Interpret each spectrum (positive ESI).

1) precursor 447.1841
**tall [over 50%]** 403.194 [C17H32NaO9+]	447.184 [C18H32NaO11+ precursor]
**medium [10 to 50%]** 199.130 [C9H20NaO3+]	361.183 [C15H30NaO8+]
**short [up to 10%]** 227.125 [C10H20NaO4+]	343.172
What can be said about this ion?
Ion C18H32NaO11+, likely [M+Na]+ of C18H32O11; structure open. Confidence 0.95. Observed at 2.7 min.

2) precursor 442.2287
**tall [over 50%]** 177.149 [C9H21O3+]
**medium [10 to 50%]** 85.029 [C4H5O2+]	97.028 [C5H5O2+]	101.096 [C6H13O+]	105.018 [C3H5O4+]	127.039 [C6H7O3+]	159.138 [C9H19O2+]
**short [up to 10%]** 87.008 [C3H3O3+]	109.029 [C6H5O2+]	117.091 [C6H13O2+]	145.050 [C6H9O4+]	159.029 [C6H7O5+]
Identity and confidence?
Ion C18H36NO11+, likely [M+NH4]+ of C18H32O11; structure open. Confidence 0.99. Observed at 2.7 min.

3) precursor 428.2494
**tall [over 50%]** 85.029 [C4H5O2+]	97.028 [C5H5O2+]	145.050 [C6H9O4+]
**medium [10 to 50%]** 115.039 [C5H7O3+]	127.039 [C6H7O3+]	133.049 [C5H9O4+]	163.060 [C6H11O5+]
**short [up to 10%]** 99.044	109.029 [C6H5O2+]	145.122 [C8H17O2+]	150.076	241.070	259.082	279.180
What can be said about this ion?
Ion C18H38NO10+, likely [M+NH4]+ of C18H34O10; structure open. Likely class: Fatty Acyls. Confidence 1.00. Observed at 2.8 min.

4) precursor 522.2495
**tall [over 50%]** 162.022 [C5H8NO3S+]
**medium [10 to 50%]** 116.016 [C4H6NOS+]	144.011 [C5H6NO2S+]	161.133 [C12H17+]	179.143 [C12H19O+]	197.154 [C12H21O2+]	255.141 [C14H23O2S+]	273.152 [C14H25O3S+]	376.180 [C17H30NO6S+]	393.205 [C17H33N2O6S+]	447.216 [C20H35N2O7S+]
**short [up to 10%]** 81.070 [C6H9+]	95.086 [C7H11+]	119.086 [C9H11+]	272.168 [C14H26NO2S+]	295.095 [C10H19N2O6S+]	358.169 [C17H28NO5S+]	522.250 [C22H40N3O9S+ precursor]
Identity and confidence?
Ion C22H40N3O9S+, likely [M+H]+ of C22H39N3O9S; structure open. Likely class: Carboxylic acids and derivatives. Confidence 0.99. Observed at 2.8 min.
Ranked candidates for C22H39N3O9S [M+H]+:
17% NC(CCC(=O)NC(CSC(CCCCCCCCCO)CC(=O)O)C(=O)NCC(=O)O)C(=O)O (in silico)
83% not listed

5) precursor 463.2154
**tall [over 50%]** 463.214 [C19H36NaO11+ precursor]
**medium [10 to 50%]** 162.022	177.033	179.048
**short [up to 10%]** 76.022	84.045	121.866	130.050	133.101 [C10H13+]	134.105	163.026	178.036	233.189 [C16H25O+]	331.172 [C14H28NaO7+]
Which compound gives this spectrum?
Ion C19H36NaO11+, likely [M+Na]+ of C19H36O11; structure open. This ion alone may not settle the call. Confidence 0.90. Observed at 2.8 min.

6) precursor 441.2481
**tall [over 50%]** 441.247 [C21H38NaO8+ precursor]
**medium [10 to 50%]** 201.037 [C6H10NaO6+]	203.053 [C6H12NaO6+]	263.198 [C15H28NaO2+]
**short [up to 10%]** 75.925	146.021	150.176	261.182 [C15H26NaO2+]	279.157 [C14H24NaO4+]	373.938
Best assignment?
Ion C21H38NaO8+, likely [M+Na]+ of C21H38O8; structure open. Confidence 0.98. Observed at 2.8 min.

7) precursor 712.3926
**tall [over 50%]** 401.233 [C24H33O5+]
**medium [10 to 50%]** 135.080 [C9H11O+]	323.200 [C22H27O2+]	383.222 [C24H31O4+]	497.290
**short [up to 10%]** 83.049 [C5H7O+]	95.049 [C6H7O+]	121.102 [C9H13+]	123.081 [C8H11O+]	147.117 [C11H15+]	161.096 [C11H13O+]	184.072	187.112 [C13H15O+]	225.073	341.212 [C22H29O3+]	365.208	479.281	528.392 [C29H54NO7+]
Best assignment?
Ion C36H58NO13+, likely [M+NH4]+ of C36H54O13; structure open. Likely class: Steroids and steroid derivatives. Confidence 0.95. Observed at 2.8 min.

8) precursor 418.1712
**tall [over 50%]** 85.029 [C4H5O2+]	105.018 [C3H5O4+]	127.039 [C6H7O3+]
**medium [10 to 50%]** 87.008 [C3H3O3+]	97.029 [C5H5O2+]	109.029 [C6H5O2+]	135.080 [C9H11O+]	145.050 [C6H9O4+]	159.029 [C6H7O5+]	231.050 [C9H11O7+]	249.061
**short [up to 10%]** 81.034 [C5H5O+]	99.044 [C5H7O2+]	147.029 [C5H7O5+]	177.091 [C11H13O2+]	189.039 [C7H9O6+]	243.102	259.738
Best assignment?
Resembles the [M+NH4]+ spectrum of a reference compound (Cc1cc(OC2OC(COC(=O)CC(=O)O)C(O)C(O)C2O)c(C(C)C)cc1O, m/z 432.1864); the precursor differs by -CH2. So [M+NH4]+ of C18H24O10. Reads as one CH2 fewer (demethylated form or lower homolog). The link is tentative. Observed at 2.8 min.

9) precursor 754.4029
**tall [over 50%]** 95.049 [C6H7O+]	479.279	497.290 [C30H41O6+]
**medium [10 to 50%]** 97.065 [C6H9O+]	107.086 [C8H11+]	111.080 [C7H11O+]	123.080 [C8H11O+]	135.080 [C9H11O+]	145.101 [C11H13+]	159.117 [C12H15+]	161.096 [C11H13O+]	163.112 [C11H15O+]	165.091 [C10H13O2+]	187.112 [C13H15O+]	215.107 [C14H15O2+]	229.159 [C16H21O+]	461.268	515.299 [C30H43O7+]
Annotation?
Best ion formula, uncertain: C38H60NO14+. Confidence 0.76. Observed at 2.8 min.

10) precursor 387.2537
**tall [over 50%]** 135.081 [C9H11O+]	137.096 [C9H13O+]	177.128 [C12H17O+]	205.159 [C14H21O+]	339.232 [C23H31O2+]	387.253 [C24H35O4+ precursor]
**medium [10 to 50%]** 83.049 [C5H7O+]	93.070 [C7H9+]	95.086 [C7H11+]	107.085 [C8H11+]	121.101 [C9H13+]	149.133 [C11H17+]	159.117 [C12H15+]	163.076 [C10H11O2+]	177.164 [C13H21+]	179.107 [C11H15O2+]	357.244 [C23H33O3+]	369.243 [C24H33O3+]
Best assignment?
Composition C24H35O4+; not identified further. Confidence 0.99. Observed at 2.8 min.

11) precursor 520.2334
**tall [over 50%]** 373.180 [C17H29N2O5S+]
**medium [10 to 50%]** 76.022 [C2H6NS+]	162.023 [C5H8NO3S+]	179.049	252.142 [C14H22NOS+]	270.149
**short [up to 10%]** 116.017 [C4H6NOS+]	144.011	149.132 [C11H17+]	151.112 [C10H15O+]	159.117 [C12H15+]	177.127	195.138 [C12H19O2+]	212.165 [C12H22NO2+]	263.095	288.164 [C14H26NO3S+]	445.202 [C20H33N2O7S+]	520.233 [C22H38N3O9S+ precursor]
What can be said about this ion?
Ion C22H38N3O9S+, likely [M+H]+ of C22H37N3O9S; structure open. Likely class: Carboxylic acids and derivatives. Confidence 0.93. Observed at 2.8 min.

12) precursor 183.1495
**tall [over 50%]** 156.138 [C9H18NO+]
**medium [10 to 50%]** 100.076 [C5H10NO+]	183.149 [C10H19N2O+ precursor]
**short [up to 10%]** 85.065 [C5H9O+]	113.964
What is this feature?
Ion C10H19N2O+, likely [M+H]+ of C10H18N2O; structure open. Confidence 0.95. Observed at 2.8 min.

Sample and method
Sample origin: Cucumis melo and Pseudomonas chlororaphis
Instrument: Q Exactive
Preparation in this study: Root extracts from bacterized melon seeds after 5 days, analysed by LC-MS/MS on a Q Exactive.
Study design: Melon (Cucumis melo) seeds were inoculated with Bacillus and Pseudomonas strains and the roots sampled after 5 days to study promotion of seed germination. Wild-type, biosynthetic and biofilm mutant strains and a triple mutant were compared with uninoculated controls along root positions.
Sample: material: seed root; strain: 3610; time: 5 days; setting: root position: extremo
Title: Bacterized roots 3
Keywords: bacterial interactions
